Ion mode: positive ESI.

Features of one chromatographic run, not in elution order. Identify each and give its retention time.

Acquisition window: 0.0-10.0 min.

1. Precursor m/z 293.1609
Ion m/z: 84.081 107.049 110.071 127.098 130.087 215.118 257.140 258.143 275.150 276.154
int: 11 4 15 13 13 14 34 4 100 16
assignment: [C5H10N+] [C7H7O+] [C5H8N3+] [C5H11N4+] [C6H12NO2+] [C13H15N2O+ loss of CH6N2O2] [C14H17N4O+ loss of 2 H2O] - [C14H19N4O2+ loss of H2O] -
Interpretation: Formula only (level 4): C14H20N4O3, [M+H]+. Retention 0.72 min.

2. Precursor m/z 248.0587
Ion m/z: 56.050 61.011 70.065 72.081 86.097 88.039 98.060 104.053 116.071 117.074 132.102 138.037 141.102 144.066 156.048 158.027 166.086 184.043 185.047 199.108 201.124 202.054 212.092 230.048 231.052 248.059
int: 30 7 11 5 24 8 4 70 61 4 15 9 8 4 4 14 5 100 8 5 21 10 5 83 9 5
assignment: [C3H6N+] [C2H5S+] [C4H8N+] [C4H10N+] [C5H12N+] [C3H6NO2+] [C5H8NO+] [C4H10NS+] [C5H10NO2+] - [C6H14NO2+] [C7H8NS+] - [C6H10NO3+] [C7H10NOS+ loss of C2H4O4] [C6H8NO2S+ loss of C3H6O3] [C9H12NO2+ loss of H2O3S] [C8H10NO2S+ loss of CH2O2 + H2O] - - - [C8H12NO3S+ loss of CH2O2] - [C9H12NO4S+ loss of H2O] - [C9H14NO5S+ precursor]
Interpretation: Ion C9H14NO5S+, likely [M+H]+ of C9H13NO5S; structure open. Class: Carboxylic acids and derivatives. Retention 0.61 min.
Ranked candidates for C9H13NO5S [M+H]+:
- CSCCC(NC(=O)C=CC(=O)O)C(=O)O 0.33
- C=C(C(=O)O)C(=O)NC(CCSC)C(=O)O (in silico) 0.04
- not listed 0.63

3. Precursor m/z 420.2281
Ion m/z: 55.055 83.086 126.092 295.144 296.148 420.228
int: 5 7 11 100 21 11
assignment: [C4H7+] [C6H11+] [C7H12NO+] [C18H19N2O2+] - [C25H30N3O3+ precursor]
Interpretation: Ion C25H30N3O3+, likely [M+H]+ of C25H29N3O3; structure open. Retention 3.35 min.

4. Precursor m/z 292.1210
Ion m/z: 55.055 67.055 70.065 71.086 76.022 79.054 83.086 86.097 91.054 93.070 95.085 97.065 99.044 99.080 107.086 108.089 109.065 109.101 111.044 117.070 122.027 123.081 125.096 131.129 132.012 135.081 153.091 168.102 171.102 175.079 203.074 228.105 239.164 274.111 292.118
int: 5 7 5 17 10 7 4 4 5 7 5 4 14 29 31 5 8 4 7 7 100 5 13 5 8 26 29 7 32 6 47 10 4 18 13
assignment: [C4H7+] [C5H7+] [C4H8N+] [C5H11+] [C2H6NS+] [C6H7+] [C6H11+] [C5H12N+] [C7H7+] [C7H9+] [C7H11+] [C6H9O+] [C5H7O2+] [C6H11O+] [C8H11+] - [C7H9O+] [C8H13+] [C6H7O2+] [C9H9+] [C3H8NO2S+] [C8H11O+] [C8H13O+] - [C4H6NO2S+] [C9H11O+] [C9H13O2+] [C9H14NO2+] [C9H15O3+] [C8H15O2S+] [C9H15O3S+ loss of C3H7NO2] [C11H18NO2S+ loss of CH2O2 + H2O] - [C12H20NO4S+ loss of H2O] [C12H22NO5S+ precursor]
Interpretation: Ion C12H22NO5S+, likely [M+H]+ of C12H21NO5S; structure open. Class: Carboxylic acids and derivatives. Retention 2.76 min.

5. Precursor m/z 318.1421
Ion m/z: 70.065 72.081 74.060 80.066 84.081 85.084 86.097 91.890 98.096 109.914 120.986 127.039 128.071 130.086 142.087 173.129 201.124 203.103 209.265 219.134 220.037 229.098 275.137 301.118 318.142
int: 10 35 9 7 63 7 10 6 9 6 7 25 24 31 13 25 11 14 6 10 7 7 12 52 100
assignment: [C4H8N+] [C4H10N+] [C3H8NO+] - [C5H10N+] - [C5H12N+] - [C6H12N+] - - [C6H7O3+] [C6H10NO2+] [C6H12NO2+] [C7H12NO2+] [C8H17N2O2+] [C9H17N2O3+] [C8H15N2O4+] - [C9H19N2O4+ loss of C5H2NNa] - [C13H13N2O2+ loss of CH8NNaO2] [C13H20N2NaO3+ loss of HNCO] - [C14H21N3NaO4+ precursor]
Interpretation: Ion formula C14H21N3NaO4+; adduct and structure open. Another ion of the same compound would help confirm this. Retention 1.29 min.

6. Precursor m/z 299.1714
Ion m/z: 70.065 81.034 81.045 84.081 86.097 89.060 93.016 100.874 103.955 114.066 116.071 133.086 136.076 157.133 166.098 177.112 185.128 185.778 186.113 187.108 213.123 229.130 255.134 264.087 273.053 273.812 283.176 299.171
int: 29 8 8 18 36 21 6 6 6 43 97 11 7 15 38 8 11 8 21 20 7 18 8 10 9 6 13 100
assignment: [C4H8N+] [C5H5O+] [C4H5N2+] [C5H10N+] [C5H12N+] [C4H9O2+] - - - [C4H8N3O+] [C5H10NO2+] [C6H13O3+] [C8H10NO+] [C8H17N2O+] [C8H12N3O+] [C8H17O4+] [C9H17N2O2+] - [C9H16NO3+] [C8H15N2O3+] [C10H17N2O3+ loss of C3H6N2O] [C9H17N4O3+ loss of C4H6O] [C12H19N2O4+ loss of CH4N2] - - - - [C13H23N4O4+ precursor]
Interpretation: Ion formula C13H23N4O4+; adduct and structure open. Another ion of the same compound would help confirm this. Retention 0.80 min.

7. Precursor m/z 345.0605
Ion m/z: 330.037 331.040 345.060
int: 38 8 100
assignment: [C16H10O8+•] - [C17H13O8+ precursor]
Interpretation: Ion formula C17H13O8+; adduct and structure open. Class: Flavonoids. Retention 4.04 min.

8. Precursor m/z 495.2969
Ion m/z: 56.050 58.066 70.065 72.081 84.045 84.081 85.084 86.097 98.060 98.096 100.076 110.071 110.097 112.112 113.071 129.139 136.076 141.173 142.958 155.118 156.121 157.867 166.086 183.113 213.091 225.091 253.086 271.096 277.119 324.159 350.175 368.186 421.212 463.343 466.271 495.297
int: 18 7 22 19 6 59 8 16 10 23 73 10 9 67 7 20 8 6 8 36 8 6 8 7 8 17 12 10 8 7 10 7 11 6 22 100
assignment: [C3H6N+] [C3H8N+] [C4H8N+] [C4H10N+] [C4H6NO+] [C5H10N+] - [C5H12N+] [C5H8NO+] [C6H12N+] [C5H10NO+] [C5H8N3+] [C7H12N+] [C7H14N+] [C5H9N2O+] [C7H17N2+] [C8H10NO+] - - [C8H15N2O+] - - [C9H12NO2+] [C9H15N2O2+] [C14H13O2+] [C15H13O2+] [C16H13O3+] [C16H15O4+] [C14H17N2O4+] [C20H22NO3+] [C22H24NO3+] [C22H26NO4+] [C25H29N2O4+ loss of C3H10N2] - [C27H36N3O4+ loss of CH3N] [C28H39N4O4+ precursor]
Interpretation: Ion C28H39N4O4+, likely [M+H]+ of C28H38N4O4; structure open. Class: Macrolactams. Retention 2.37 min.
Ranked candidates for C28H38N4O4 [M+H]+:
- O=C1CC2NCCCNCCCCN(CCCN1)C(=O)CCc1ccc(O)c(c1)Oc1ccc2cc1 (in silico) 0.17
- O=C1CC2NCCCNCCCCN(CCCN1)C(=O)C(Cc1ccc(O)cc1)c1cc2ccc1O (in silico) 0.03
- not listed 0.80

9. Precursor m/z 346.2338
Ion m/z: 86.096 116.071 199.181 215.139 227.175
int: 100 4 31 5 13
assignment: [C5H12N+] [C5H10NO2+] [C11H23N2O+] [C10H19N2O3+] [C12H23N2O2+]
Interpretation: Ion C16H32N3O5+, likely [M+H]+ of C16H31N3O5; structure open. Class: Polypeptides. Retention 1.62 min.

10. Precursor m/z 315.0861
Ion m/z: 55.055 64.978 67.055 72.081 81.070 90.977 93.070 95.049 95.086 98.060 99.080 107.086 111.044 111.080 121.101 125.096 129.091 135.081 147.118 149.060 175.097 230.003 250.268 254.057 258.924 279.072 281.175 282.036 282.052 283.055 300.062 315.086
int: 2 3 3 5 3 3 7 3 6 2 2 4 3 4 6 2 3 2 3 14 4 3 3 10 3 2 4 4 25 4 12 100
assignment: [C4H7+] - [C5H7+] - [C6H9+] - [C7H9+] [C6H7O+] - - - - [C6H7O2+] - - - - [C9H11O+] - [C9H9O2+] - - - [C15H10O4+•] - - - - [C16H10O5+•] - [C16H12O6+•] [C17H15O6+ precursor]
Interpretation: Ion C17H15O6+, likely [M+H]+ of C17H14O6; structure open. Retention 4.16 min.

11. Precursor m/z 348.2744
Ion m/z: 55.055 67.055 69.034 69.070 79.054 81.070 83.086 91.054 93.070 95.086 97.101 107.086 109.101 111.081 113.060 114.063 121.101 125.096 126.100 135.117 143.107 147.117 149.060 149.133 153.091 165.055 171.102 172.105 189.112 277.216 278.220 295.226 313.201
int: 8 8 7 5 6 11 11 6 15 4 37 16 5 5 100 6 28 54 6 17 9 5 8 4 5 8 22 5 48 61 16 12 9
assignment: [C4H7+] [C5H7+] [C4H5O+] [C5H9+] [C6H7+] [C6H9+] [C6H11+] [C7H7+] [C7H9+] [C7H11+] [C7H13+] [C8H11+] [C8H13+] [C7H11O+] [C6H9O2+] - [C9H13+] [C8H13O+] - [C10H15+] [C8H15O2+] [C11H15+] [C9H9O2+] [C11H17+] [C9H13O2+] - [C9H15O3+] - [C9H17O4+] [C18H29O2+ loss of H9NO3] - [C18H31O3+ loss of 2 H2O + NH3] -
Interpretation: Ion C18H38NO5+, likely [M+NH4]+ of C18H34O5; structure open. Retention 4.37 min.

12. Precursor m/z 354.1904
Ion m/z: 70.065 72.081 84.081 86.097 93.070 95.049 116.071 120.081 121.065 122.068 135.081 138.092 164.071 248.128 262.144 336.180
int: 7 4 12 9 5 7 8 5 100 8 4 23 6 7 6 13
assignment: [C4H8N+] [C4H10N+] [C5H10N+] [C5H12N+] [C7H9+] [C6H7O+] [C5H10NO2+] [C8H10N+] [C8H9O+] - [C9H11O+] [C8H12NO+] [C9H10NO2+] [C14H18NO3+] [C15H20NO3+ loss of C3H8O3] -
Interpretation: Ion C18H28NO6+, likely [M+H]+ of C18H27NO6; structure open. Class: Phenols. Retention 2.33 min.

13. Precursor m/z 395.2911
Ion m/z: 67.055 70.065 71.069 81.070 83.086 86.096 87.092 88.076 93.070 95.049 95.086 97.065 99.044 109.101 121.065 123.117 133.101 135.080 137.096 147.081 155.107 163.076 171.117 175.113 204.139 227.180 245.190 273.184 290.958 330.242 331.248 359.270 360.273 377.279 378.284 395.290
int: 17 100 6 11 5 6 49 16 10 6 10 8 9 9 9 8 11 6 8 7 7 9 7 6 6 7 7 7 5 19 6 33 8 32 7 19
assignment: [C5H7+] [C4H8N+] - [C6H9+] [C6H11+] [C5H12N+] [C4H11N2+] [C4H10NO+] [C7H9+] [C6H7O+] [C7H11+] [C6H9O+] [C5H7O2+] [C8H13+] [C8H9O+] [C9H15+] [C10H13+] [C9H11O+] [C9H13O+] [C10H11O+] [C9H15O2+] [C10H11O2+] [C13H15+] [C12H15O+] [C13H18NO+] - [C17H25O+] - - [C21H32NO2+ loss of CH7NO2] - [C22H35N2O2+ loss of 2 H2O] - [C22H37N2O3+ loss of H2O] - [C22H39N2O4+ precursor]
Interpretation: Ion C22H39N2O4+, likely [M+H]+ of C22H38N2O4; structure open. Retention 3.86 min.

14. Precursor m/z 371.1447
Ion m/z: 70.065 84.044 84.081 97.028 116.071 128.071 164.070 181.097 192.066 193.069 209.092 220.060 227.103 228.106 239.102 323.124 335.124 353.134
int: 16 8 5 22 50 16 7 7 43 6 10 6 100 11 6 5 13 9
assignment: [C4H8N+] [C4H6NO+] [C5H10N+] [C5H5O2+] [C5H10NO2+] [C6H10NO2+] [C9H10NO2+] [C9H13N2O2+] [C10H10NO3+] - [C10H13N2O3+] [C11H10NO4+] [C10H15N2O4+] - [C11H15N2O4+] [C15H19N2O6+ loss of CH4O2] [C16H19N2O6+ loss of 2 H2O] [C16H21N2O7+ loss of H2O]
Interpretation: Ion formula C16H23N2O8+; adduct and structure open. Class: Carboxylic acids and derivatives. Retention 0.50 min.

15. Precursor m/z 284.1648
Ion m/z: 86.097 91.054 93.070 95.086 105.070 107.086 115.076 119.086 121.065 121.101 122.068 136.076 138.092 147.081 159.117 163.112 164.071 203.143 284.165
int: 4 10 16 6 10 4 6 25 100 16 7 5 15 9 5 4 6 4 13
assignment: [C5H12N+] [C7H7+] [C7H9+] [C7H11+] [C8H9+] [C8H11+] [C6H11O2+] [C9H11+] [C8H9O+] [C9H13+] - [C8H10NO+] [C8H12NO+] [C10H11O+] [C12H15+] - [C9H10NO2+] [C14H19O+ loss of C4H3NO] [C18H22NO2+ precursor]
Interpretation: [M+H]+ of C18H21NO2. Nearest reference: FA 10:4 amide of tyramine; the fit is partial. Belongs to N-acyl amide. Retention 2.85 min.

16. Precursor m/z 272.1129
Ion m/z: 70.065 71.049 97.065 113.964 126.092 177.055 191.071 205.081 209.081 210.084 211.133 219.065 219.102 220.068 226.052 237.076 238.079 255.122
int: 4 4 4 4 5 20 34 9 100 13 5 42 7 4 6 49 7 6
assignment: - [C4H7O+] [C6H9O+] - - [C10H9O3+ loss of C2H9NO3] [C11H11O3+ loss of CH7NO3] - [C11H13O4+ loss of CH5NO2] - - [C12H11O4+ loss of 2 H2O + NH3] - - - [C12H13O5+ loss of H2O + NH3] - -
Interpretation: Ion C12H18NO6+, likely [M+NH4]+ of C12H14O6; structure open. Retention 2.68 min.

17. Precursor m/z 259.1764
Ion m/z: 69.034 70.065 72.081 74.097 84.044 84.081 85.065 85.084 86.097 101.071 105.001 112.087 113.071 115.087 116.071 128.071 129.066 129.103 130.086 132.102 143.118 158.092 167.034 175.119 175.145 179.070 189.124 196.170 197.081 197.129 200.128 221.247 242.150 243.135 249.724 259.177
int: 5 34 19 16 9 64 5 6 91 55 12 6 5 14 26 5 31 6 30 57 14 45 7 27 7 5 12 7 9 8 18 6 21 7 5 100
assignment: [C4H5O+] [C4H8N+] [C4H10N+] [C4H12N+] [C4H6NO+] [C5H10N+] [C5H9O+] - [C5H12N+] [C4H9N2O+] - [C5H10N3+] [C5H9N2O+] [C5H11N2O+] [C5H10NO2+] [C6H10NO2+] [C5H9N2O2+] [C6H13N2O+] [C6H12NO2+] [C6H14NO2+] [C7H15N2O+] [C6H12N3O2+] - [C6H15N4O2+ loss of C5H8O] [C8H19N2O2+ loss of C3H4N2O] - [C8H17N2O3+ loss of C3H6N2] - - [C10H17N2O2+ loss of CH6N2O] [C10H18NO3+ loss of CH5N3] - [C11H20N3O3+ loss of NH3] - - [C11H23N4O3+ precursor]
Interpretation: Ion C11H23N4O3+, likely [M+H]+ of C11H22N4O3; structure open. Class: Carboxylic acids and derivatives. Retention 0.84 min.

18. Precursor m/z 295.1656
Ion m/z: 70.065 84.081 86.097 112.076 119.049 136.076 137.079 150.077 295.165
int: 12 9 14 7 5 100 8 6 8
assignment: [C4H8N+] [C5H10N+] [C5H12N+] [C6H10NO+] [C8H7O+] [C8H10NO+] - - [C15H23N2O4+ precursor]
Interpretation: [M+H]+ of C15H22N2O4: H-Tyr-Ile-OH, CCC(C)C(NC(=O)C(N)Cc1ccc(O)cc1)C(=O)O, or an isomer much like it. Class: Carboxylic acids and derivatives. Retention 2.01 min.
Ranked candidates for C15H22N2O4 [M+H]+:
- H-Tyr-Ile-OH, CCC(C)C(NC(=O)C(N)Cc1ccc(O)cc1)C(=O)O 0.16
- H-Tyr-Leu-OH, CC(C)CC(NC(=O)C(N)Cc1ccc(O)cc1)C(=O)O 0.09
- not listed 0.75
